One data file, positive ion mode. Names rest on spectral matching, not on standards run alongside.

{"spectrum": "F1", "z": "1+", "pepmass": 199.1689, "mz_values": [163.1481, 159.0680, 136.0645, 136.0522, 135.1187, 121.1026, 118.0525, 118.0400, 111.1170, 109.1023, 107.0868, 100.0759, 97.1013, 97.0658, 95.0856, 93.0708, 83.0856, 81.0699], "intensity_values": [33, 19, 23, 54, 19, 29, 57, 45, 35, 18, 29, 45, 83, 31, 35, 29, 100, 62], "annotation": ["C12H19+ (loss of 2 H2O)", "", "", "", "", "", "", "", "C8H15+ (loss of C4H8O2)", "", "", "", "C7H13+ (loss of C5H10O2)", "C6H9O+ (loss of C6H14O)", "C7H11+ (loss of C5H12O2)", "C7H9+ (loss of C5H14O2)", "C6H11+ (loss of C6H12O2)", "C6H9+ (loss of C6H14O2)"]}
Result: The ion is C12H23O2+. tR 0.2 min.

{"spectrum": "F2", "z": "1+", "pepmass": 338.3400, "mz_values": [338.3411, 321.3199, 303.3092, 163.1499, 149.1346, 135.1183, 123.1178, 121.1024, 111.1169, 111.0816, 109.1024, 107.0863, 97.1012, 95.0855, 93.0706, 85.1019, 83.0856, 81.0699], "intensity_values": [76, 40, 13, 13, 28, 38, 27, 35, 46, 10, 30, 12, 100, 57, 13, 36, 91, 45], "annotation": ["C22H44NO+ (precursor)", "", "", "", "", "", "", "", "C8H15+", "", "", "C8H11+", "C7H13+", "C7H11+", "C7H9+", "C6H13+", "C6H11+", "C6H9+"]}
Result: The ion is C22H44NO+. Likely class: Fatty Acyls. tR 0.1 min.

{"spectrum": "F3", "z": "1+", "pepmass": 183.1745, "mz_values": [149.1327, 147.1189, 123.1181, 121.1025, 109.1012, 107.0868, 105.0346, 97.1011, 97.0658, 96.0898, 95.0855, 93.0699, 85.0656, 83.0857, 83.0499, 82.0743, 81.0700, 79.0551], "intensity_values": [10, 8, 7, 7, 45, 9, 7, 19, 9, 7, 100, 11, 7, 38, 6, 7, 67, 6], "annotation": ["C11H17+ (loss of CH6O)", "", "", "", "C8H13+ (loss of C4H10O)", "", "", "C7H13+ (loss of C5H10O)", "", "", "C7H11+ (loss of C5H12O)", "C7H9+ (loss of C5H14O)", "C5H9O+ (loss of C7H14)", "C6H11+ (loss of C6H12O)", "C5H7O+ (loss of C7H16)", "", "C6H9+ (loss of C6H14O)", "C6H7+ (loss of C6H16O)"]}
Result: Likely formula C12H22O ([M+H]+, ion C12H23O+). tR 0.2 min.
Ranked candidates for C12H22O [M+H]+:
- 0.06 Cyclododecanone, O=C1CCCCCCCCCCC1
- 0.04 dodec-8-enal, CCCC=CCCCCCCC=O
- 0.90 none of these

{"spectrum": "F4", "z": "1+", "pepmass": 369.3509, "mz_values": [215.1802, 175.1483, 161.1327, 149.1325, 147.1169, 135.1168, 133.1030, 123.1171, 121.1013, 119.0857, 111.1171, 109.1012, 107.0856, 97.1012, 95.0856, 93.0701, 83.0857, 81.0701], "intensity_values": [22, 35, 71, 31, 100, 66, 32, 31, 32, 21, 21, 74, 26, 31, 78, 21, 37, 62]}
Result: Unknown. tR 0.1 min.

{"spectrum": "F5", "z": "1+", "pepmass": 265.2524, "mz_values": [247.2428, 231.2127, 149.1345, 137.1341, 135.1184, 133.1025, 123.1169, 121.1011, 119.0866, 111.1169, 109.1013, 107.0866, 97.1013, 95.0855, 93.0709, 85.1013, 83.0857, 81.0700], "intensity_values": [24, 7, 17, 10, 19, 9, 24, 26, 8, 16, 47, 11, 44, 100, 17, 35, 45, 66], "annotation": ["C18H31+ (loss of H2O)", "", "", "", "", "", "", "", "", "C8H15+ (loss of C10H18O)", "C8H13+ (loss of C10H20O)", "", "C7H13+ (loss of C11H20O)", "C7H11+ (loss of C11H22O)", "C7H9+ (loss of C11H24O)", "C6H13+ (loss of C12H20O)", "C6H11+ (loss of C12H22O)", "C6H9+ (loss of C12H24O)"]}
Result: The ion is C18H33O+. tR 0.1 min.

{"spectrum": "F6", "z": "1+", "pepmass": 267.2680, "mz_values": [251.2381, 233.2272, 163.1486, 149.1323, 137.1343, 135.1168, 123.1168, 121.1010, 111.1169, 109.1012, 107.0855, 97.1012, 97.0647, 95.0855, 93.0698, 85.1013, 83.0857, 81.0700], "intensity_values": [11, 17, 11, 17, 9, 22, 21, 24, 20, 51, 18, 56, 11, 100, 19, 47, 62, 72], "annotation": ["C17H31O+ (loss of CH4)", "C17H29+ (loss of CH6O)", "", "", "", "", "", "", "C8H15+ (loss of C10H20O)", "C8H13+ (loss of C10H22O)", "C8H11+ (loss of C10H24O)", "C7H13+ (loss of C11H22O)", "C6H9O+ (loss of C12H26)", "C7H11+ (loss of C11H24O)", "C7H9+ (loss of C11H26O)", "C6H13+ (loss of C12H22O)", "C6H11+ (loss of C12H24O)", "C6H9+ (loss of C12H26O)"]}
Result: The ion is C18H35O+. tR 0.1 min.

{"spectrum": "F7", "z": "1+", "pepmass": 161.0822, "mz_values": [161.0822, 136.0505, 134.0712, 121.0640, 120.0556, 119.0603, 111.0553, 108.0556, 107.0603, 105.0447, 96.0443, 95.0603, 93.0447, 92.0495, 79.0292], "intensity_values": [100, 5, 18, 23, 80, 18, 9, 6, 5, 4, 21, 17, 55, 9, 12], "annotation": ["C8H9N4+ (precursor)", "", "C7H8N3+ (loss of HCN)", "C6H7N3+•", "C6H6N3+ (loss of C2H3N)", "C7H7N2+ (loss of CH2N2)", "", "C5H6N3+ (loss of C3H3N)", "C6H7N2+ (loss of C2H2N2)", "C6H5N2+ (loss of C2H4N2)", "", "C5H7N2+ (loss of C3H2N2)", "C5H5N2+ (loss of C3H4N2)", "C6H6N+ (loss of C2H3N3)", "C4H3N2+ (loss of C4H6N2)"]}
Result: The ion is C8H9N4+. tR 0.1 min.

{"spectrum": "F8", "z": "1+", "pepmass": 229.2164, "mz_values": [229.2194, 216.1422, 145.1230, 135.1185, 131.1082, 121.1024, 117.0913, 109.1013, 103.0755, 97.1014, 97.0657, 95.0855, 89.0599, 87.0448, 85.1013, 83.0857, 81.0702, 75.0449], "intensity_values": [85, 43, 12, 19, 19, 18, 29, 30, 88, 28, 18, 50, 100, 8, 83, 54, 33, 17], "annotation": ["", "", "", "", "", "", "C6H13O2+ (loss of C8H16)", "C8H13+ (loss of C6H16O2)", "C5H11O2+ (loss of C9H18)", "C7H13+ (loss of C7H16O2)", "C6H9O+ (loss of C8H20O)", "C7H11+ (loss of C7H18O2)", "", "C4H7O2+ (loss of C10H22)", "C6H13+ (loss of C8H16O2)", "C6H11+ (loss of C8H18O2)", "C6H9+ (loss of C8H20O2)", "C3H7O2+ (loss of C11H22)"]}
Result: [M+H]+ of FA 14:0, C14H28O2; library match, given at the level the spectrum supports. Class: fatty acid. tR 0.1 min.

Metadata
The study covers: Homo sapiens, Propionibacterium acnes
MS platform: Q Exactive
Preparation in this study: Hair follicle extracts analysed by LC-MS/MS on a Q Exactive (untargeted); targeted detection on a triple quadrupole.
Title: hair follicles propimycin detection
Keywords: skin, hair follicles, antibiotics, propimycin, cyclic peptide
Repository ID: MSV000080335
